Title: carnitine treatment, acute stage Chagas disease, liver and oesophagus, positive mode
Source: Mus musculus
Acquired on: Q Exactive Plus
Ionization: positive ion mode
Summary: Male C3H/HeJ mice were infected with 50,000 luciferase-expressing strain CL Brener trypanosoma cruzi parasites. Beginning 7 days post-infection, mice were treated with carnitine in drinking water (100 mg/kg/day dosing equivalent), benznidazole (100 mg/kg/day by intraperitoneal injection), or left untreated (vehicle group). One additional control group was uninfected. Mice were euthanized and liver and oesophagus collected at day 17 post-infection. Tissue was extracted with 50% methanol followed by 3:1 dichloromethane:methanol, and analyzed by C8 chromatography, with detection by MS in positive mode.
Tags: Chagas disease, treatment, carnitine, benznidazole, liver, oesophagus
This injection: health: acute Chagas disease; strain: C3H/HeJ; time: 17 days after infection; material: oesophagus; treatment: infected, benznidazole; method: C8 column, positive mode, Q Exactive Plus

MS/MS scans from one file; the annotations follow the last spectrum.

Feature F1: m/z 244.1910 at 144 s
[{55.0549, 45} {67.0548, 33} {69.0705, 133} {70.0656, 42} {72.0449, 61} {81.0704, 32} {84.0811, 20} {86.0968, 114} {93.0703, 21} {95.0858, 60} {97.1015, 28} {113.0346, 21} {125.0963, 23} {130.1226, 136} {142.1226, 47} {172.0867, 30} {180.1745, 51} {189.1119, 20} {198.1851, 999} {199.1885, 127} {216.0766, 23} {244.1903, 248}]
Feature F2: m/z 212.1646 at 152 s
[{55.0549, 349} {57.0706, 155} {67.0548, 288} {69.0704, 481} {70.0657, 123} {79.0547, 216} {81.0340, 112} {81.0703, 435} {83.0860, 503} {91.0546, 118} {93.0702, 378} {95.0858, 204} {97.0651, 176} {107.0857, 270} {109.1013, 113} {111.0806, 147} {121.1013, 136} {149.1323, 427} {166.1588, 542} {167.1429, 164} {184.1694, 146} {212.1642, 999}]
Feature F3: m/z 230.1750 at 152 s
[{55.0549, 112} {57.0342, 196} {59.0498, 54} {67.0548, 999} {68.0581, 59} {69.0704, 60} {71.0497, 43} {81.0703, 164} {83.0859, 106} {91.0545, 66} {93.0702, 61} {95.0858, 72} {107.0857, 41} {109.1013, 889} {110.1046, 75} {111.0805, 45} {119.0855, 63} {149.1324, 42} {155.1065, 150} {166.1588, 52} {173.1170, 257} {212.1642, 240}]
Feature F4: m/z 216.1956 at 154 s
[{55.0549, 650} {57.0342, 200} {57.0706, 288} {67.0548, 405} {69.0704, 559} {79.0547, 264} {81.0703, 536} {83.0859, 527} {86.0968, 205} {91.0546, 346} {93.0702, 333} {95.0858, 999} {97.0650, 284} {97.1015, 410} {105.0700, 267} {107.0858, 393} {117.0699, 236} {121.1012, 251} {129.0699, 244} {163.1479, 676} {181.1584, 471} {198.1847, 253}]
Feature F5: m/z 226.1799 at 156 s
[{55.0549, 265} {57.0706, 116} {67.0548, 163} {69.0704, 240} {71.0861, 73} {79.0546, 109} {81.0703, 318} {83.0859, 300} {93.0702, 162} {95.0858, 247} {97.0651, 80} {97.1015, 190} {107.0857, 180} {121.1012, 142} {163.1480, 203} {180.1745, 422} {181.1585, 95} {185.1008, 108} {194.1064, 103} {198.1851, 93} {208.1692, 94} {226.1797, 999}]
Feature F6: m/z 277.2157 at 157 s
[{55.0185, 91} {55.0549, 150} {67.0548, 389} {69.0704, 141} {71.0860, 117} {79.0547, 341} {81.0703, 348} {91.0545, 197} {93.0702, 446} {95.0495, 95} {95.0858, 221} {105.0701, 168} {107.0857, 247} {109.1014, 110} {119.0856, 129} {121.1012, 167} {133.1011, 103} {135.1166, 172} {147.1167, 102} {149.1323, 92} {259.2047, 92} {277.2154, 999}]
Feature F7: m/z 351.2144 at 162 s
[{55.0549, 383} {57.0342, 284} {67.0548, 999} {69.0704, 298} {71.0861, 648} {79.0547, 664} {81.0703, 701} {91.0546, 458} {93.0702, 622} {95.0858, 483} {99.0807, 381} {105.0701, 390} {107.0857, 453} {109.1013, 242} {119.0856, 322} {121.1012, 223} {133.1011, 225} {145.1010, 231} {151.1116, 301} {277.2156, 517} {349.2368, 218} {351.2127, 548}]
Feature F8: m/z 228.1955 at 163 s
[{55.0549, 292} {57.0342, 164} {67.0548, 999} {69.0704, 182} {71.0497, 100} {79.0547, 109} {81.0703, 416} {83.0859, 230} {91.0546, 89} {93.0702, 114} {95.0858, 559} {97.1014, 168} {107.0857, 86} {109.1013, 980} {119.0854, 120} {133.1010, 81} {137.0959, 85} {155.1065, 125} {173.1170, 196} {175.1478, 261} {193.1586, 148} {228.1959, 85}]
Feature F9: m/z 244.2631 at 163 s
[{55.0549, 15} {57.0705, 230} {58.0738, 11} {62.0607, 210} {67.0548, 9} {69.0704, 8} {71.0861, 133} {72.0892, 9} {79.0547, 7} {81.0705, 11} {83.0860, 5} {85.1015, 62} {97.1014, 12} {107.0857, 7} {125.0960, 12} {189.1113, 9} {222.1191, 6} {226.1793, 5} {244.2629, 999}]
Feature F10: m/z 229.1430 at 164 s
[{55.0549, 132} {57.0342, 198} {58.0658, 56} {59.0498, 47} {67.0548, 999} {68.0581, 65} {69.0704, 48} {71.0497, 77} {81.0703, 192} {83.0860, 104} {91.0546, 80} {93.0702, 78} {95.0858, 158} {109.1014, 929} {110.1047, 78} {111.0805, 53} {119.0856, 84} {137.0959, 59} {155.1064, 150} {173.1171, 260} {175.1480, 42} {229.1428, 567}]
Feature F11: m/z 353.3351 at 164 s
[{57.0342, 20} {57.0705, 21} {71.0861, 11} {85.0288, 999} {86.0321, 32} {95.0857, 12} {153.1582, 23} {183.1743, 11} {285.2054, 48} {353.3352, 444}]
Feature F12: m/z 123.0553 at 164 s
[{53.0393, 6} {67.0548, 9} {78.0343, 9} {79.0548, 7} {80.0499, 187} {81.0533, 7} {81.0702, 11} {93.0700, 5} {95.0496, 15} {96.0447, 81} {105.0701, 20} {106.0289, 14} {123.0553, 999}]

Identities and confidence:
F1 (244.1910): C13H26NO3+; most likely C13H25NO3 as [M+H]+. No structure assigned. Class: Carboxylic acids and derivatives.
Annotated peaks: 244.1903: C13H26NO3+ (precursor); 198.1851: C12H24NO+ (loss of CH2O2); 180.1745: C12H22N+ (loss of CH2O2 + H2O); 142.1226: C8H16NO+; 130.1226: C7H16NO+; 95.0858: C7H11+; 86.0968: C5H12N+; 72.0449: C3H6NO+; 70.0656: C4H8N+; 69.0705: C5H9+; 55.0549: C4H7+
F2 (212.1646): Level 3: related to the [M+H-H2O]+ ion of Dodecanedioic acid, O=C(O)CCCCCCCCCCC(=O)O, with +HN -O (-0.9840 Da). Ion formula C12H22NO2+. Likely change: O replaced by NH (such as acid to amide). The scaffold is a hypothesis. Co-elutes with F3, which gives this ion as a fragment: possibly formed in the source.
Annotated peaks: 212.1642: C12H22NO2+ (precursor); 167.1429: C11H19O+ (loss of CH3NO); 166.1588: C11H20N+ (loss of CH2O2); 149.1323: C11H17+ (loss of CH5NO2); 121.1013: C9H13+ (loss of C3H9NO2); 111.0806: C7H11O+; 109.1013: C8H13+; 107.0857: C8H11+; 97.0651: C6H9O+; 95.0858: C7H11+; 93.0702: C7H9+; 91.0546: C7H7+; 83.0860: C6H11+; 81.0703: C6H9+; 79.0547: C6H7+; 70.0657: C4H8N+; 69.0704: C5H9+; 67.0548: C5H7+; 57.0706: C4H9+; 55.0549: C4H7+
F3 (230.1750): Ion formula C12H24NO3+; adduct and structure open.
Annotated peaks: 212.1642: C12H22NO2+ (loss of H2O); 173.1170: C9H17O3+ (loss of C3H7N); 166.1588: C11H20N+ (loss of CH2O2 + H2O); 155.1065: C9H15O2+ (loss of C3H9NO); 149.1324: C11H17+ (loss of CH7NO3); 119.0855: C9H11+; 111.0805: C7H11O+; 109.1013: C8H13+; 107.0857: C8H11+; 95.0858: C7H11+; 93.0702: C7H9+; 91.0545: C7H7+; 83.0859: C6H11+; 81.0703: C6H9+; 71.0497: C4H7O+; 69.0704: C5H9+; 67.0548: C5H7+; 59.0498: C3H7O+; 57.0342: C3H5O+; 55.0549: C4H7+
F4 (216.1956): Ion formula C12H26NO2+; adduct and structure open. Confidence 1.00.
Annotated peaks: 198.1847: C12H24NO+ (loss of H2O); 181.1584: C12H21O+ (loss of H2O + NH3); 163.1479: C12H19+ (loss of 2 H2O + NH3); 121.1012: C9H13+ (loss of C3H13NO2); 107.0858: C8H11+; 105.0700: C8H9+; 97.1015: C7H13+; 97.0650: C6H9O+; 95.0858: C7H11+; 93.0702: C7H9+; 91.0546: C7H7+; 83.0859: C6H11+; 81.0703: C6H9+; 79.0547: C6H7+; 69.0704: C5H9+; 67.0548: C5H7+; 57.0706: C4H9+; 57.0342: C3H5O+; 55.0549: C4H7+
F5 (226.1799): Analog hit: FA 13:1;O2 | [M+H-H2O]+ | delta -0.9840 | +HN -O. That gives C13H24NO2+. Probably O replaced by NH (such as acid to amide); the site is not known. The scaffold is a hypothesis.
Annotated peaks: 226.1797: C13H24NO2+ (precursor); 181.1585: C12H21O+ (loss of CH3NO); 180.1745: C12H22N+ (loss of CH2O2); 163.1480: C12H19+ (loss of CH5NO2); 121.1012: C9H13+; 107.0857: C8H11+; 97.1015: C7H13+; 97.0651: C6H9O+; 95.0858: C7H11+; 93.0702: C7H9+; 83.0859: C6H11+; 81.0703: C6H9+; 79.0546: C6H7+; 71.0861: C5H11+; 69.0704: C5H9+; 67.0548: C5H7+; 57.0706: C4H9+; 55.0549: C4H7+
F6 (277.2157): Ion formula C18H29O2+; adduct and structure open.
Annotated peaks: 277.2154: C18H29O2+ (precursor); 149.1323: C11H17+; 147.1167: C11H15+; 135.1166: C10H15+; 133.1011: C10H13+; 121.1012: C9H13+; 119.0856: C9H11+; 109.1014: C8H13+; 107.0857: C8H11+; 105.0701: C8H9+; 95.0858: C7H11+; 95.0495: C6H7O+; 93.0702: C7H9+; 91.0545: C7H7+; 81.0703: C6H9+; 79.0547: C6H7+; 71.0860: C5H11+; 69.0704: C5H9+; 67.0548: C5H7+; 55.0549: C4H7+; 55.0185: C3H3O+
F7 (351.2144): No annotation.
F8 (228.1955): Ion formula C13H26NO2+; adduct and structure open. Confidence 1.00.
Annotated peaks: 228.1959: C13H26NO2+ (precursor); 193.1586: C13H21O+ (loss of H2O + NH3); 175.1478: C13H19+ (loss of 2 H2O + NH3); 155.1065: C9H15O2+ (loss of C4H11N); 133.1010: C10H13+ (loss of C3H13NO2); 119.0854: C9H11+; 109.1013: C8H13+; 107.0857: C8H11+; 97.1014: C7H13+; 95.0858: C7H11+; 93.0702: C7H9+; 91.0546: C7H7+; 83.0859: C6H11+; 81.0703: C6H9+; 79.0547: C6H7+; 71.0497: C4H7O+; 69.0704: C5H9+; 67.0548: C5H7+; 57.0342: C3H5O+; 55.0549: C4H7+
F9 (244.2631): Ion formula C15H34NO+; adduct and structure open.
Annotated peaks: 244.2629: C15H34NO+ (precursor); 97.1014: C7H13+; 85.1015: C6H13+; 81.0705: C6H9+; 71.0861: C5H11+; 67.0548: C5H7+; 62.0607: C2H8NO+; 57.0705: C4H9+; 55.0549: C4H7+
F10 (229.1430): C12H21O4+; most likely C12H20O4 as [M+H]+. No structure assigned. Confidence 0.95.
Annotated peaks: 229.1428: C12H21O4+ (precursor); 173.1171: C9H17O3+ (loss of C3H4O); 155.1064: C9H15O2+ (loss of C3H6O2); 137.0959: C9H13O+ (loss of C3H8O3); 119.0856: C9H11+; 111.0805: C7H11O+; 109.1014: C8H13+; 95.0858: C7H11+; 93.0702: C7H9+; 91.0546: C7H7+; 83.0860: C6H11+; 81.0703: C6H9+; 71.0497: C4H7O+; 69.0704: C5H9+; 67.0548: C5H7+; 59.0498: C3H7O+; 57.0342: C3H5O+; 55.0549: C4H7+
F11 (353.3351): No confident match or formula.
F12 (123.0553): Nicotinamide, C6H6N2O, [M+H]+, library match (level 2). SMILES c1(C(N)=O)cccnc1 The spectrum does not separate it from Isonicotinamide (NC(=O)c1ccncc1). Class: Organoheterocyclic compounds > Pyridines and derivatives.
Annotated peaks: 123.0553: C6H7N2O+ (precursor); 106.0289: C6H4NO+ (loss of NH3); 96.0447: C5H6NO+ (loss of HCN); 80.0499: C5H6N+ (loss of HNCO); 78.0343: C5H4N+ (loss of CH3NO); 53.0393: C4H5+ (loss of C2H2N2O)
